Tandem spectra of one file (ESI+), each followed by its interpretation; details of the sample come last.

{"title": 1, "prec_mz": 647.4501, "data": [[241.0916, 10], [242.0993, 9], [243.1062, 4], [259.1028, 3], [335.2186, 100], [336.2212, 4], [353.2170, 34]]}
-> No confident match or formula. Collision energy 27.5.

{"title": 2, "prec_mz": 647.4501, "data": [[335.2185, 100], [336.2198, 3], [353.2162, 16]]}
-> No confident match or formula. Collision energy 27.5.

{"title": 3, "prec_mz": 650.2292, "z": "1+", "data": [[69.0335, 4], [81.0333, 10, "C5H5O+"], [85.0282, 6, "C4H5O2+"], [97.0283, 4, "C5H5O2+"], [109.0283, 12, "C6H5O2+"], [127.0388, 5, "C6H7O3+"], [130.0652, 3], [162.0547, 100, "C9H8NO2+"], [190.0495, 10, "C10H8NO3+"], [208.0602, 6, "C10H10NO4+"], [316.0814, 5, "C16H14NO6+"], [334.0916, 3], [478.1320, 5]]}
-> Tentative composition C27H40NO17+. Estimated probability 0.51. Collision energy 27.5.

{"title": 4, "prec_mz": 652.4420, "z": "1+", "data": [[55.0545, 6, "C4H7+"], [67.0543, 6, "C5H7+"], [69.0335, 5, "C4H5O+"], [69.0701, 5, "C5H9+"], [81.0697, 12, "C6H9+"], [85.0284, 13, "C4H5O2+"], [93.0699, 6, "C7H9+"], [95.0853, 19, "C7H11+"], [97.1011, 12, "C7H13+"], [105.0699, 18, "C8H9+"], [107.0857, 25, "C8H11+"], [109.1011, 19, "C8H13+"], [119.0853, 24, "C9H11+"], [121.1009, 23, "C9H13+"], [123.1166, 5, "C9H15+"], [125.0962, 14, "C8H13O+"], [131.0851, 11, "C10H11+"], [133.1013, 13, "C10H13+"], [135.1168, 14, "C10H15+"], [143.0854, 9, "C11H11+"], [143.1068, 16, "C8H15O2+"], [145.1009, 14, "C11H13+"], [147.1168, 17, "C11H15+"], [157.1011, 11, "C12H13+"], [159.1167, 21, "C12H15+"], [161.1325, 19, "C12H17+"], [171.1171, 12, "C13H15+"], [173.1324, 15, "C13H17+"], [179.1425, 5, "C12H19O+"], [183.1166, 11, "C14H15+"], [185.1323, 50, "C14H17+"], [187.1482, 12, "C14H19+"], [197.1326, 5, "C15H17+"], [239.1792, 9, "C18H23+"], [437.3401, 39], [455.3510, 100, "C30H47O3+"]]}
-> Ion C36H62NO9+, likely [M+NH4]+ of C36H58O9; structure open. Estimated probability 0.99. Collision energy 27.5.

{"title": 5, "prec_mz": 654.2025, "z": "1+", "data": [[53.0389, 4, "C4H5+"], [69.0335, 12, "C4H5O+"], [78.0337, 10, "C5H4N+"], [81.0334, 23, "C5H5O+"], [85.0282, 11, "C4H5O2+"], [96.0442, 8, "C5H6NO+"], [97.0283, 9, "C5H5O2+"], [99.0438, 3], [106.0286, 69, "C6H4NO+"], [107.0490, 10, "C7H7O+"], [109.0283, 12, "C6H5O2+"], [124.0391, 100, "C6H6NO2+"], [127.0387, 7, "C6H7O3+"], [147.0437, 4], [162.0548, 5, "C9H8NO2+"], [250.0704, 16, "C12H12NO5+"], [268.0810, 30, "C12H14NO6+"], [331.0801, 4], [430.1335, 11, "C18H24NO11+"], [564.1702, 9, "C26H30NO13+"]]}
-> Ion formula C29H36NO16+; adduct and structure open. Estimated probability 0.97. Collision energy 27.5.

{"title": 6, "prec_mz": 654.2817, "z": "1+", "data": [[55.0545, 14, "C4H7+"], [57.0701, 10, "C4H9+"], [67.0543, 36, "C5H7+"], [69.0698, 15, "C5H9+"], [71.0855, 18, "C5H11+"], [76.0214, 25], [79.0541, 20, "C6H7+"], [81.0334, 33, "C5H5O+"], [81.0697, 23, "C6H9+"], [83.0490, 6, "C5H7O+"], [84.0443, 12], [85.0285, 7, "C4H5O2+"], [91.0540, 17, "C7H7+"], [93.0697, 29, "C7H9+"], [95.0490, 28, "C6H7O+"], [95.0853, 25, "C7H11+"], [99.0800, 11, "C6H11O+"], [105.0698, 11, "C8H9+"], [107.0853, 12, "C8H11+"], [109.0282, 16, "C6H5O2+"], [109.1011, 14, "C8H13+"], [116.0165, 10], [119.0855, 11, "C9H11+"], [121.1011, 12, "C9H13+"], [130.0496, 9], [131.0853, 6, "C10H11+"], [133.1010, 8, "C10H13+"], [137.0959, 15, "C9H13O+"], [151.1116, 100, "C10H15O+"], [162.0215, 10], [177.1276, 8, "C12H17O+"], [179.0482, 12, "C13H7O+"], [277.2157, 45, "C18H29O2+"], [293.2104, 67, "C18H29O3+"], [295.2262, 74, "C18H31O3+"], [308.0905, 23, "C18H14NO4+"]]}
-> Precursor ion composition C24H48NO19+; no structure assigned. Collision energy 27.5.

{"title": 7, "prec_mz": 655.3335, "z": "1+", "data": [[58.0654, 4, "C3H8N+"], [69.0336, 4, "C4H5O+"], [72.0807, 3, "C4H10N+"], [84.0806, 38, "C5H10N+"], [85.0281, 4, "C4H5O2+"], [98.0962, 18, "C6H12N+"], [100.0754, 6, "C5H10NO+"], [112.1119, 37, "C7H14N+"], [113.0707, 13, "C5H9N2O+"], [127.0863, 3, "C6H11N2O+"], [129.1384, 13, "C7H17N2+"], [155.1176, 47, "C8H15N2O+"], [162.0546, 11, "C9H8NO2+"], [171.0437, 5, "C11H7O2+"], [184.1444, 3, "C9H18N3O+"], [198.1598, 8, "C10H20N3O+"], [212.1754, 16, "C11H22N3O+"], [219.0801, 8, "C16H11O+"], [223.0749, 9, "C15H11O2+"], [229.2021, 6, "C11H25N4O+"], [235.0753, 4, "C16H11O2+"], [237.0904, 6, "C16H13O2+"], [240.1701, 4, "C12H22N3O2+"], [247.0744, 7, "C17H11O2+"], [251.0699, 12, "C16H11O3+"], [263.0690, 4, "C17H11O3+"], [265.0852, 15, "C17H13O3+"], [282.0279, 4], [291.0640, 7, "C18H11O4+"], [317.1210, 6, "C12H19N3O7+•"], [318.1227, 4, "C19H16N3O2+"], [322.1428, 4, "C20H20NO3+"], [348.1215, 6], [476.2503, 3], [626.3104, 3], [655.3322, 100, "C34H47N4O9+ (precursor)"]]}
-> Ion C34H47N4O9+, likely [M+H]+ of C34H46N4O9; structure open. Estimated probability 0.91. Collision energy 27.5.

{"title": 8, "prec_mz": 656.1972, "z": "1+", "data": [[65.0385, 4, "C5H5+"], [139.0389, 5, "C7H7O3+"], [149.0233, 100, "C8H5O3+"], [193.0493, 81, "C10H9O4+"], [237.0752, 25, "C12H13O5+"], [341.0652, 5, "C18H13O7+"], [385.0908, 12, "C20H17O8+"], [429.1170, 10, "C22H21O9+"], [473.1429, 4], [621.1602, 10, "C32H29O13+"]]}
-> Ion C32H34NO14+, likely [M+NH4]+ of C32H30O14; structure open. Estimated probability 0.96. Collision energy 27.5.
Chance of each structure for C32H30O14 [M+NH4]+: O=C(OCCO)c1ccc(C(=O)OCCOC(=O)c2ccc(C(=O)OCCOC(=O)c3ccc(C(=O)OCCO)cc3)cc2)cc1 (0.24); O=C(OCCO)c1ccccc1C(=O)OCCOC(=O)c1ccccc1C(=O)OCCOC(=O)c1ccccc1C(=O)OCCO (in silico) (0.05); O=C(OCCO)c1cccc(C(=O)OCCOC(=O)c2ccc(C(=O)OCCOC(=O)c3cccc(C(=O)OCCO)c3)cc2)c1 (0.05); something else (0.66)

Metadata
Study organism: Zea mays
Mass spectrometer: Q Exactive
Study: Reference metabolome of Zea mays, several tissues, redundant spectra removed
